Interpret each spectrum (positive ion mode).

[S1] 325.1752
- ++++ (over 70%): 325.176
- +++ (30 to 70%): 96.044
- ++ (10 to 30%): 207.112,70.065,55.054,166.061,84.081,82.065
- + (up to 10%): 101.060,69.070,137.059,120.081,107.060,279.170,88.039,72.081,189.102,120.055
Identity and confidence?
Ion formula probably C16H25N2O5+. This ion alone may not settle the call. Confidence 0.82. Observed at 201 s.
Assigned peaks: 325.176 C16H25N2O5+ (precursor) | 279.170 C15H23N2O3+ loss of CH2O2 | 207.112 C11H15N2O2+ | 189.102 C11H13N2O+ | 137.059 C8H9O2+ | 120.081 C8H10N+ | 107.060 C6H7N2+ | 101.060 C5H9O2+ | 96.044 C5H6NO+ | 88.039 C3H6NO2+ | 84.081 C5H10N+ | 82.065 C5H8N+ | 72.081 C4H10N+ | 70.065 C4H8N+ | 69.070 C5H9+ | 55.054 C4H7+

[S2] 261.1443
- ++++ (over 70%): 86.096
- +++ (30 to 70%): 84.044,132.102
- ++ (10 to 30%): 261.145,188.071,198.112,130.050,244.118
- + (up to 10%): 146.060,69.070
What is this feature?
C11H20N2O5, seen as [M+H]+. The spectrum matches gamma-Glutamylleucine, CC(C)CC(N=C(O)CCC(N)C(=O)O)C(=O)O (MSI level 2). A positional isomer or stereoisomer could give the same spectrum. (Organic acids and derivatives / Carboxylic acids and derivatives). Observed at 201 s.
Assigned peaks: 261.145 C11H21N2O5+ (precursor) | 244.118 C11H18NO5+ loss of NH3 | 198.112 C10H16NO3+ loss of CH5NO2 | 132.102 C6H14NO2+ | 130.050 C5H8NO3+ | 86.096 C5H12N+ | 84.044 C4H6NO+

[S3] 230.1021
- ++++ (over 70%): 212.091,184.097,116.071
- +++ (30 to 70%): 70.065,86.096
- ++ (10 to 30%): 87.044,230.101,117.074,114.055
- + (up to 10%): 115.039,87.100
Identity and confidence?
C10H16NO5+; most likely C10H15NO5 as [M+H]+. No structure assigned. Likely class: Carboxylic acids and derivatives. Confidence 0.98. Observed at 202 s.
Assigned peaks: 230.101 C10H16NO5+ (precursor) | 212.091 C10H14NO4+ loss of H2O | 184.097 C9H14NO3+ loss of CH2O2 | 116.071 C5H10NO2+ | 115.039 C5H7O3+ | 114.055 C5H8NO2+ | 87.044 C4H7O2+ | 86.096 C5H12N+ | 70.065 C4H8N+
Candidates for C10H15NO5 [M+H]+, with the chance of each: 1-(4-carboxybutanoyl)pyrrolidine-2-carboxylic acid, O=C(O)CCCC(=O)N1CCCC1C(=O)O (16%) | CC(CC(=O)O)C(=O)N1CCCC1C(=O)O (16%) | 1-[(3R)-3-carboxybutanoyl]pyrrolidine-2-carboxylic acid, CC(CC(=O)N1CCCC1C(=O)O)C(=O)O (16%) | something else (52%)

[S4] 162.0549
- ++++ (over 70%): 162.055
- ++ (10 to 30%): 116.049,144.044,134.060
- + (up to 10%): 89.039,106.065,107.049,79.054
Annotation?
Ion formula C9H8NO2+; adduct and structure open. Likely class: Quinolines and derivatives. Confidence 1.00. Observed at 203 s.
Assigned peaks: 162.055 C9H8NO2+ (precursor) | 144.044 C9H6NO+ loss of H2O | 134.060 C8H8NO+ loss of CO | 116.049 C8H6N+ loss of CH2O2 | 107.049 C7H7O+ loss of C2HNO | 106.065 C7H8N+ loss of C2O2 | 89.039 C7H5+ loss of C2H3NO2 | 79.054 C6H7+ loss of C3HNO2

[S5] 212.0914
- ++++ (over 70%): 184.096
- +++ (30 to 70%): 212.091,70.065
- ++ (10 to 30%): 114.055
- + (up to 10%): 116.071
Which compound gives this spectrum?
Ion formula C10H14NO4+; adduct and structure open. Likely class: Carboxylic acids and derivatives. Confidence 0.99. Observed at 203 s.
Assigned peaks: 212.091 C10H14NO4+ (precursor) | 184.096 C9H14NO3+ loss of CO | 116.071 C5H10NO2+ loss of C5H4O2 | 114.055 C5H8NO2+ loss of C5H6O2 | 70.065 C4H8N+

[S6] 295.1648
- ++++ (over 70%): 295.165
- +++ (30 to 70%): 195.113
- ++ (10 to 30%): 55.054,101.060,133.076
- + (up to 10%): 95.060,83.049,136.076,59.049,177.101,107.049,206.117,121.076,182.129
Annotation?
Ion formula C15H23N2O4+; adduct and structure open. Confidence 1.00. Observed at 203 s.
Assigned peaks: 295.165 C15H23N2O4+ (precursor) | 206.117 C12H16NO2+ loss of C3H7NO2 | 195.113 C10H15N2O2+ | 177.101 C10H13N2O+ | 136.076 C8H10NO+ | 133.076 C8H9N2+ | 121.076 C7H9N2+ | 107.049 C7H7O+ | 101.060 C5H9O2+ | 95.060 C5H7N2+ | 83.049 C5H7O+ | 59.049 C3H7O+ | 55.054 C4H7+

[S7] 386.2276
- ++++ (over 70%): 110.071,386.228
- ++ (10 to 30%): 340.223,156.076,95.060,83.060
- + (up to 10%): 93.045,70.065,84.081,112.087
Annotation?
Ion formula probably C18H32N3O6+. Likely class: Carboxylic acids and derivatives. Confidence 0.89. Observed at 204 s.
Assigned peaks: 386.228 C18H32N3O6+ (precursor) | 340.223 C17H30N3O4+ loss of CH2O2 | 156.076 C6H10N3O2+ | 112.087 C5H10N3+ | 110.071 C5H8N3+ | 95.060 C5H7N2+ | 93.045 C5H5N2+ | 84.081 C5H10N+ | 83.060 C4H7N2+ | 70.065 C4H8N+

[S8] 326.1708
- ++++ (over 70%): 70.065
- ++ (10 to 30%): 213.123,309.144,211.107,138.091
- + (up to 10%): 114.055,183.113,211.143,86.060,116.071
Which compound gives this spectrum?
C15H24N3O5+; most likely C15H23N3O5 as [M+H]+. No structure assigned. Confidence 0.99. Observed at 204 s.
Assigned peaks: 309.144 C15H21N2O5+ loss of NH3 | 213.123 C10H17N2O3+ | 211.143 C11H19N2O2+ | 211.107 C10H15N2O3+ | 183.113 C9H15N2O2+ | 138.091 C8H12NO+ | 116.071 C5H10NO2+ | 114.055 C5H8NO2+ | 86.060 C4H8NO+ | 70.065 C4H8N+

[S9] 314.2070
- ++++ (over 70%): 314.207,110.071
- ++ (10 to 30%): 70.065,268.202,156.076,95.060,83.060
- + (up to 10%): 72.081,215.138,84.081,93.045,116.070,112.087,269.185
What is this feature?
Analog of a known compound (CCCCCCCCC(=O)NC(Cc1c[nH]cn1)C(=O)O); mass difference +18.0106, +H2O. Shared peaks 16, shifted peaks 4. That gives C15H28N3O4+. The link is tentative. Observed at 205 s.
Assigned peaks: 314.207 C15H28N3O4+ (precursor) | 269.185 C14H25N2O3+ loss of CH3NO | 268.202 C14H26N3O2+ loss of CH2O2 | 156.076 C6H10N3O2+ | 116.070 C5H10NO2+ | 112.087 C5H10N3+ | 110.071 C5H8N3+ | 95.060 C5H7N2+ | 93.045 C5H5N2+ | 84.081 C5H10N+ | 83.060 C4H7N2+ | 72.081 C4H10N+ | 70.065 C4H8N+

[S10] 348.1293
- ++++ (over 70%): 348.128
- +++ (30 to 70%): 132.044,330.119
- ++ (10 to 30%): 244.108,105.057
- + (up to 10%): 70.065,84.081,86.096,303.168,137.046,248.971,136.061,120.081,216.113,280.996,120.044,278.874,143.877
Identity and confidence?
Ion formula C15H18N5O5+; adduct and structure open. This ion alone may not settle the call. Confidence 0.91. Observed at 206 s.
Assigned peaks: 348.128 C15H18N5O5+ (precursor) | 330.119 C15H16N5O4+ loss of H2O | 244.108 C13H14N3O2+ | 216.113 C12H14N3O+ | 137.046 C5H5N4O+ | 136.061 C5H6N5+ | 132.044 C8H6NO+ | 120.081 C8H10N+ | 120.044 C7H6NO+ | 105.057 C7H7N+• | 86.096 C5H12N+ | 84.081 C5H10N+ | 70.065 C4H8N+

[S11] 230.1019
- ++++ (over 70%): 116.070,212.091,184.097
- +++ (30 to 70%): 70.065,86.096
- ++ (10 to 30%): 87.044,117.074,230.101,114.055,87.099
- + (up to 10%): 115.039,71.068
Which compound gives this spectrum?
C10H16NO5+; most likely C10H15NO5 as [M+H]+. No structure assigned. Likely class: Carboxylic acids and derivatives. Confidence 0.99. Observed at 206 s.
Assigned peaks: 230.101 C10H16NO5+ (precursor) | 212.091 C10H14NO4+ loss of H2O | 184.097 C9H14NO3+ loss of CH2O2 | 116.070 C5H10NO2+ | 115.039 C5H7O3+ | 114.055 C5H8NO2+ | 87.044 C4H7O2+ | 86.096 C5H12N+ | 70.065 C4H8N+
Candidates for C10H15NO5 [M+H]+, with the chance of each: 1-(4-carboxybutanoyl)pyrrolidine-2-carboxylic acid, O=C(O)CCCC(=O)N1CCCC1C(=O)O (16%) | CC(CC(=O)O)C(=O)N1CCCC1C(=O)O (16%) | 1-[(3R)-3-carboxybutanoyl]pyrrolidine-2-carboxylic acid, CC(CC(=O)N1CCCC1C(=O)O)C(=O)O (16%) | something else (52%)

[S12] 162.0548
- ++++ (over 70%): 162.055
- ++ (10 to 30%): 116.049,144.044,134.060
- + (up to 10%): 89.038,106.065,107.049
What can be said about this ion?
Ion formula C9H8NO2+; adduct and structure open. Likely class: Quinolines and derivatives. Confidence 1.00. Observed at 207 s.
Assigned peaks: 162.055 C9H8NO2+ (precursor) | 144.044 C9H6NO+ loss of H2O | 134.060 C8H8NO+ loss of CO | 116.049 C8H6N+ loss of CH2O2 | 107.049 C7H7O+ loss of C2HNO | 106.065 C7H8N+ loss of C2O2 | 89.038 C7H5+ loss of C2H3NO2

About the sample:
Organism: Mus musculus
MS platform: Q Exactive
Preparation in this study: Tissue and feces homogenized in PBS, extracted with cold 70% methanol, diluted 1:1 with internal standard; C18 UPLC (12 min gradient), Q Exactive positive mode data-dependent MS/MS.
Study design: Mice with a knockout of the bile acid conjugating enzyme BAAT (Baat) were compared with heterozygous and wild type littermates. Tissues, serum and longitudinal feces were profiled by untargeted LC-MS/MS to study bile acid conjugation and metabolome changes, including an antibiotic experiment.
Material: feces
Extract: 70% methanol
Genotype: wild type
Title: BAAT knockout mouse metabolome
